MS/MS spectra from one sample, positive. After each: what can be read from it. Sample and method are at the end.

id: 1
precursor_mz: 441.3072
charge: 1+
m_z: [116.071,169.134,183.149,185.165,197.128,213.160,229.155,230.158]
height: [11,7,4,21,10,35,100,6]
annotation: ["C5H10NO2+","C9H17N2O+","C10H19N2O+","C10H21N2O+","C10H17N2O2+","C11H21N2O2+","C11H21N2O3+",null]
Annotation: C22H41N4O5+; most likely C22H40N4O5 as [M+H]+. No structure assigned. Elutes at 185 s.

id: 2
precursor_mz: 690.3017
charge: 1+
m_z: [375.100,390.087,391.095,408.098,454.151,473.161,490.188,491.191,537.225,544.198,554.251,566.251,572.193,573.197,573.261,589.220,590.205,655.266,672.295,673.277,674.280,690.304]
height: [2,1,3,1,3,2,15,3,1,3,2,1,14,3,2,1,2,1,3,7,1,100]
annotation: [null,null,null,null,null,"C26H22FN4O4+",null,null,null,null,null,null,null,null,null,null,"C34H25F3N6O+•","C36H34F3N6O3+ (loss of H2O + NH3)",null,"C36H36F3N6O4+ (loss of NH3)",null,"C36H39F3N7O4+ (precursor)"]
Annotation: Formula C36H38F3N7O4 ([M+H]+), rings plus double bonds: 20. No structure assigned. Elutes at 176 s.

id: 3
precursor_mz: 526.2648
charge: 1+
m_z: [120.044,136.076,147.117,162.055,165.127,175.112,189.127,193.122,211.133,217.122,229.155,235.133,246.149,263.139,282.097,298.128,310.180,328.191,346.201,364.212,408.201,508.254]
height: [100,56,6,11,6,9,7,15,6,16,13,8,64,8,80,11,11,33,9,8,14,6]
annotation: ["C7H6NO+","C8H10NO+","C11H15+","C9H8NO2+","C11H17O+","C12H15O+","C13H17O+","C12H17O2+","C12H19O3+","C14H17O2+",null,"C14H19O3+","C15H20NO2+",null,"C13H16NO6+","C14H20NO6+",null,"C20H26NO3+","C20H28NO4+","C20H30NO5+","C21H30NO7+","C26H38NO9+ (loss of H2O)"]
Annotation: C26H40NO10+; most likely C26H39NO10 as [M+H]+. No structure assigned. Class: Fatty Acyls. Elutes at 194 s.

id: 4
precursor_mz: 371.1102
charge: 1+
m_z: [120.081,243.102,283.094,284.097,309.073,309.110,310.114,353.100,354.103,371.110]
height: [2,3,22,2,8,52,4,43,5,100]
annotation: [null,"C15H15O3+","C15H16NaO4+ (loss of C3H4O3)",null,"C16H14NaO5+ (loss of C2H6O2)","C17H18NaO4+ (loss of CH2O3)",null,"C18H18NaO6+ (loss of H2O)",null,"C18H20NaO7+ (precursor)"]
Annotation: C18H20NaO7+; most likely C18H20O7 as [M+Na]+. No structure assigned. Elutes at 186 s.

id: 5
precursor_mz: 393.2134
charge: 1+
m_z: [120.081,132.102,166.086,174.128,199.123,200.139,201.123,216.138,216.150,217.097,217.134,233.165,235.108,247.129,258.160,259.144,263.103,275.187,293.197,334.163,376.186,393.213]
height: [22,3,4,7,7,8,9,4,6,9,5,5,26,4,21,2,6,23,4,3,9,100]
annotation: ["C8H10N+","C6H14NO2+","C9H12NO2+","C12H16N+","C13H15N2+","C9H18N3O2+","C9H17N2O3+","C14H18NO+","C13H18N3+","C12H13N2O2+","C13H17N2O+","C14H21N2O+","C12H15N2O3+","C10H19N2O5+","C15H20N3O+","C15H19N2O2+","C13H15N2O4+","C15H23N4O+","C15H25N4O2+",null,"C19H26N3O5+ (loss of NH3)","C19H29N4O5+ (precursor)"]
Annotation: C19H29N4O5+; most likely C19H28N4O5 as [M+H]+. No structure assigned. Elutes at 179 s.

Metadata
MS platform: Q Exactive
Study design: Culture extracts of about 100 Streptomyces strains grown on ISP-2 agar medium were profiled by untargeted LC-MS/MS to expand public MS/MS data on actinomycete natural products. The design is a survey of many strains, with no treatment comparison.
Run details: run type: pooled QC; method: C18 reversed phase, positive mode DDA, Q Exactive
Project: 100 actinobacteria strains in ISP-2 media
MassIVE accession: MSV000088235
